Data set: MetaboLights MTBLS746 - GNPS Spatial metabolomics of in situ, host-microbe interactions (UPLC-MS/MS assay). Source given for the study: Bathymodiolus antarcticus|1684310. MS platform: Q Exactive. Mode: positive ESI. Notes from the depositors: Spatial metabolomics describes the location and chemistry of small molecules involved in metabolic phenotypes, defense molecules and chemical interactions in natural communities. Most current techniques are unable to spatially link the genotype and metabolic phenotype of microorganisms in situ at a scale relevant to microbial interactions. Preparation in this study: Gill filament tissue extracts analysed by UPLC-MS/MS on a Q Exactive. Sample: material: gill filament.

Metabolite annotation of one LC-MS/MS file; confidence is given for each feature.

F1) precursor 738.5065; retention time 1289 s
> 15 %: [184.0733 [C5H15NO4P+], 339.2890, 95.0860 [C7H11+], 81.0705 [C6H9+], 97.1016 [C7H13+], 83.0861 [C6H11+], 597.4885 [C39H65O4+], 69.0706 [C5H9+], 146.9817, 67.0550 [C5H7+], 109.1015 [C8H13+], 86.0970 [C5H12N+], 119.0858 [C9H11+], 93.0704 [C7H9+], 337.2732, 121.1014 [C9H13+], 91.0547 [C7H7+]]
≤ 15 %: [175.1481 [C13H19+]]
Result: The ion is C41H73NO8P+. Likely class: Glycerophospholipids.

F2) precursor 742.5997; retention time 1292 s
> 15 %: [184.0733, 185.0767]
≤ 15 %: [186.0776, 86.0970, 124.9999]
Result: Not annotated.

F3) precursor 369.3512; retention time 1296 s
> 15 %: [369.3513 [C27H45+ (precursor)], 95.0860 [C7H11+], 109.1015 [C8H13+], 161.1325 [C12H17+], 149.1326 [C11H17+], 135.1168 [C10H15+], 81.0705 [C6H9+], 215.1795 [C16H23+], 147.1168 [C11H15+], 175.1481 [C13H19+], 83.0861 [C6H11+], 189.1640 [C14H21+], 203.1795 [C15H23+], 97.1016 [C7H13+], 107.0858 [C8H11+], 123.1171 [C9H15+], 121.1014 [C9H13+], 287.2730]
Result: The ion is C27H45+.

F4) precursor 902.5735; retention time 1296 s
> 15 %: [367.3199, 625.5181 [C34H74O7P+], 95.0860 [C7H11+], 83.0861 [C6H11+], 81.0703 [C6H9+], 175.1480 [C13H19+], 184.0734, 67.0549 [C5H7+], 288.0468, 97.1015 [C7H13+], 69.0705 [C5H9+], 109.1014 [C8H13+], 107.0858 [C8H11+], 133.1011 [C10H13+], 135.1168 [C10H15+], 293.2831, 121.1013 [C9H13+], 119.0858 [C9H11+]]
Result: [M+NH4]+ of PI 38:5, C47H81O13P (rule-based lipid annotation). Only the total of carbons and double bonds is known.

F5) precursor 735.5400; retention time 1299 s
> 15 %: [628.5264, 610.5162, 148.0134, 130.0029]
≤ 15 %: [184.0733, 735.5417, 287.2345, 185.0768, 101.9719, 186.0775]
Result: Not annotated.

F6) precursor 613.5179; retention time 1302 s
> 15 %: [95.0860 [C7H11+], 93.0703 [C7H9+], 81.0705 [C6H9+], 69.0706 [C5H9+], 67.0550 [C5H7+], 83.0861 [C6H11+], 109.1015 [C8H13+], 121.1013 [C9H13+], 353.3046, 97.1016 [C7H13+], 107.0858 [C8H11+], 79.0548 [C6H7+], 57.0707 [C4H9+], 135.1168 [C10H15+], 177.1637 [C13H21+], 123.1170 [C9H15+], 55.0551 [C4H7+], 111.1171 [C8H15+]]
Result: Tentative composition C40H69O4+.

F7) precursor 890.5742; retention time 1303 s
> 15 %: [353.3046, 613.5177, 95.0859 [C7H11+], 81.0704 [C6H9+], 109.1015 [C8H13+], 93.0703 [C7H9+], 97.1016 [C7H13+], 121.1013 [C9H13+], 83.0862 [C6H11+], 69.0706 [C5H9+], 177.1640 [C13H21+], 67.0549 [C5H7+], 184.0734]
≤ 15 %: [135.1167 [C10H15+], 107.0859 [C8H11+], 279.2683 [C19H35O+], 79.0547 [C6H7+], 111.1170 [C8H15+]]
Result: phosphatidylinositol; PI 37:4; C46H81O13P; [M+NH4]+.

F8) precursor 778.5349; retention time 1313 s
> 15 %: [184.0733, 146.9817 [C2H5NaO4P+], 595.4690, 86.0969 [C5H12N+]]
≤ 15 %: [313.2733, 573.4865, 95.0859, 124.9999, 104.1073, 463.2213]
Result: The ion is C42H78NNaO8P+. Likely class: Glycerophospholipids.

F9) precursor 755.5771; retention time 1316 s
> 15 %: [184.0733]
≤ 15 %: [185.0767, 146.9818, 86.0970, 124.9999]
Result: Not annotated.

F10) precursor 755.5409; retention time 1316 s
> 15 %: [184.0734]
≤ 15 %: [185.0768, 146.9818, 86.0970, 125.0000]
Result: No confident match or formula.

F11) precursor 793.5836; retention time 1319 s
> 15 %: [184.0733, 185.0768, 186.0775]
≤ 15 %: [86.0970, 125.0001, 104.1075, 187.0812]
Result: Not annotated.

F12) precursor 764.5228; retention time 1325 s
> 15 %: [184.0732 [C5H15NO4P+], 339.2888, 95.0859 [C7H11+], 81.0704 [C6H9+], 93.0703 [C7H9+], 67.0549 [C5H7+]]
≤ 15 %: [109.1014 [C8H13+], 69.0705 [C5H9+], 83.0861 [C6H11+], 121.1013 [C9H13+], 79.0548 [C6H7+], 91.0547 [C7H7+], 623.5023, 131.0856 [C10H11+], 107.0858 [C8H11+], 135.1168 [C10H15+], 119.0857 [C9H11+], 97.1016 [C7H13+]]
Result: The ion is C43H75NO8P+. Likely class: Glycerophospholipids.

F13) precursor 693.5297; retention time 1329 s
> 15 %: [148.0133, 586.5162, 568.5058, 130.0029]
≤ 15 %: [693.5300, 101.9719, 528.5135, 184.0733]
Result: Unassigned.

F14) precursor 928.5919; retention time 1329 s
> 15 %: [367.3203, 95.0859 [C7H11+], 651.5336 [C36H76O7P+], 81.0704 [C6H9+], 67.0549 [C5H7+], 97.1016 [C7H13+], 131.0856 [C10H11+], 83.0861 [C6H11+], 121.1013 [C9H13+], 69.0705 [C5H9+], 91.0547 [C7H7+], 109.1015 [C8H13+], 93.0703 [C7H9+], 79.0548 [C6H7+], 293.2835, 117.0701 [C9H9+], 119.0857 [C9H11+]]
≤ 15 %: [145.1011 [C11H13+]]
Result: [M+NH4]+ of PI 40:6, C49H83O13P (rule-based lipid annotation). Sum composition; the individual chains are not resolved.

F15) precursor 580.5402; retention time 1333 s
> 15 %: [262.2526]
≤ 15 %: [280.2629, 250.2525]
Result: No annotation.

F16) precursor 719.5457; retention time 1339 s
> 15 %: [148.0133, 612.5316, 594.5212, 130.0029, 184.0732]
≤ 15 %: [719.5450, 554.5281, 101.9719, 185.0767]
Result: Unassigned.

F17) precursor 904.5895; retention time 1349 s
> 15 %: [367.3202, 627.5337, 95.0860 [C7H11+], 81.0704 [C6H9+], 93.0703 [C7H9+], 121.1013 [C9H13+], 177.1636 [C13H21+], 83.0861 [C6H11+], 109.1014 [C8H13+], 107.0858 [C8H11+], 67.0549 [C5H7+], 293.2836, 69.0706 [C5H9+]]
≤ 15 %: [97.1016 [C7H13+], 135.1169 [C10H15+], 79.0548 [C6H7+], 243.2105 [C18H27+], 123.1169 [C9H15+]]
Result: Fragments are those of a phosphatidylinositol. Mass fits PI 38:4, C47H83O13P, as [M+NH4]+.

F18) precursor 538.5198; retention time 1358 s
> 15 %: [520.5085, 282.2789, 256.2632 [C16H34NO+], 264.2683 [C18H34N+], 60.0452 [C2H6NO+]]
≤ 15 %: [502.4981 [C34H64NO+ (2 H2O lost)], 95.0860 [C7H11+], 300.2894, 81.0705 [C6H9+], 109.1014 [C8H13+], 121.1014 [C9H13+], 67.0549 [C5H7+], 135.1169 [C10H15+], 70.0658 [C4H8N+], 83.0861 [C6H11+], 97.1016, 93.0704, 69.0706]
Result: Cer 18:1;O2/16:0, C34H67NO3, [M+H]+; ceramide by its class-specific fragments.

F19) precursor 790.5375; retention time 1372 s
> 15 %: [184.0733 [C5H15NO4P+], 95.0859 [C7H11+], 81.0704 [C6H9+]]
≤ 15 %: [93.0703 [C7H9+], 67.0549 [C5H7+], 91.0547 [C7H7+], 109.1015 [C8H13+], 119.0857 [C9H11+], 121.1013 [C9H13+], 69.0706 [C5H9+], 365.3045, 131.0856 [C10H11+], 86.0970 [C5H12N+], 107.0859 [C8H11+], 79.0548 [C6H7+], 83.0861 [C6H11+], 133.1011 [C10H13+], 97.0652 [C6H9O+]]
Result: C45H77NO8P+; most likely C45H76NO8P as [M+H]+. No structure assigned.

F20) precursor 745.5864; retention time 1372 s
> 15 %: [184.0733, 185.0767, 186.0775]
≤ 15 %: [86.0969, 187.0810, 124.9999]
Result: No confident match or formula.

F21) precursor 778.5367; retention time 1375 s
> 15 %: [184.0732 [C5H15NO4P+], 353.3045, 95.0859 [C7H11+], 81.0704 [C6H9+], 67.0550 [C5H7+], 69.0706 [C5H9+], 109.1014 [C8H13+], 83.0861 [C6H11+], 93.0703 [C7H9+], 97.1016 [C7H13+], 91.0547 [C7H7+], 131.0856 [C10H11+], 79.0548 [C6H7+], 121.1013 [C9H13+], 637.5178, 119.0857 [C9H11+]]
≤ 15 %: [107.0858 [C8H11+], 117.0700 [C9H9+]]
Result: The ion is C44H77NO8P+.

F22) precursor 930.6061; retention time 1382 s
> 15 %: [367.3202, 653.5495 [C36H78O7P+], 95.0859 [C7H11+], 81.0704 [C6H9+], 83.0860 [C6H11+], 97.1016 [C7H13+], 67.0549 [C5H7+], 69.0705 [C5H9+], 119.0857 [C9H11+], 91.0547 [C7H7+], 203.1793 [C15H23+], 121.1012 [C9H13+], 109.1014 [C8H13+], 133.1012 [C10H13+], 79.0548 [C6H7+], 293.2839 [C20H37O+], 135.1167 [C10H15+], 105.0702 [C8H9+]]
Result: Lipid: PI 40:5 (C49H85O13P, [M+NH4]+). Sum composition; the individual chains are not resolved.

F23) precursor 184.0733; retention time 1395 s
> 15 %: [184.0733 [C5H15NO4P+ (precursor)], 86.0969 [C5H12N+ (H3PO4 lost)]]
≤ 15 %: [125.0000 [C2H6O4P+ (C3H9N lost)], 60.0816 [C3H10N+]]
Result: The ion is C5H15NO4P+. Possibly formed in the source.

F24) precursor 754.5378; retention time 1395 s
> 15 %: [184.0732 [C5H15NO4P+], 353.3045, 95.0859 [C7H11+], 81.0704 [C6H9+], 93.0703 [C7H9+], 83.0861 [C6H11+], 109.1014 [C8H13+], 121.1013 [C9H13+], 69.0705 [C5H9+], 67.0549 [C5H7+], 107.0858 [C8H11+], 57.0706 [C4H9+], 97.1016 [C7H13+], 135.1168 [C10H15+], 177.1637 [C13H21+], 79.0548 [C6H7+], 613.5178, 279.2679]
Result: The ion is C42H77NO8P+.

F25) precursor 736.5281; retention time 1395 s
> 15 %: [184.0733 [C5H15NO4P+], 333.2419, 185.0767, 404.2921 [C25H40O4+•], 119.0857 [C9H11+], 306.3150, 81.0704 [C6H9+], 175.1481 [C13H19+], 67.0549 [C5H7+]]
≤ 15 %: [93.0703 [C7H9+], 95.0859 [C7H11+], 91.0546 [C7H7+], 133.1011 [C10H13+], 107.0858 [C8H11+], 79.0548 [C6H7+], 129.0546 [C6H9O3+], 105.0702 [C8H9+], 121.1013 [C9H13+]]
Result: ether phosphatidylcholine; PC O-34:6; C42H74NO7P; [M+H]+.

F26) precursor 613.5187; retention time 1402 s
> 15 %: [95.0859 [C7H11+], 81.0704 [C6H9+], 93.0703 [C7H9+], 69.0705 [C5H9+], 83.0861 [C6H11+], 97.1015 [C7H13+], 67.0549 [C5H7+], 109.1014 [C8H13+], 121.1013 [C9H13+], 353.3044, 107.0858 [C8H11+], 57.0707 [C4H9+], 79.0548 [C6H7+], 135.1168 [C10H15+], 55.0550 [C4H7+], 177.1637 [C13H21+], 111.1171 [C8H15+], 71.0862 [C5H11+]]
Result: Tentative composition C40H69O4+.

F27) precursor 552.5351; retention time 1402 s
> 15 %: [534.5242, 282.2789, 270.2789, 264.2682, 60.0452 [C2H6NO+]]
≤ 15 %: [109.1015 [C8H13+], 81.0705 [C6H9+], 516.5136, 95.0860 [C7H11+], 300.2894, 82.9454, 67.0549 [C5H7+], 83.0860 [C6H11+], 67.9362, 121.1012 [C9H13+], 135.1169 [C10H15+], 80.9484, 97.1015 [C7H13+]]
Result: ceramide; Cer 18:1;O2/17:0; C35H69NO3; [M+H]+.

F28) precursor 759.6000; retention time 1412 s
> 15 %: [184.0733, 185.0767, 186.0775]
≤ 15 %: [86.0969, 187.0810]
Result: Not annotated.

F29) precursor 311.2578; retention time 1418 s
> 15 %: [311.2576 [C19H35O3+ (precursor)], 69.0705 [C5H9+], 83.0861 [C6H11+], 95.0860 [C7H11+], 81.0704 [C6H9+], 97.1016 [C7H13+], 121.1014 [C9H13+], 135.1168 [C10H15+], 67.0549 [C5H7+], 57.0343 [C3H5O+], 57.0707 [C4H9+], 109.1015 [C8H13+], 93.0704 [C7H9+], 107.0859 [C8H11+], 149.1324 [C11H17+], 71.0862 [C5H11+], 55.0550 [C4H7+], 123.1170 [C9H15+]]
Result: The ion is C19H35O3+. Possibly formed in the source.
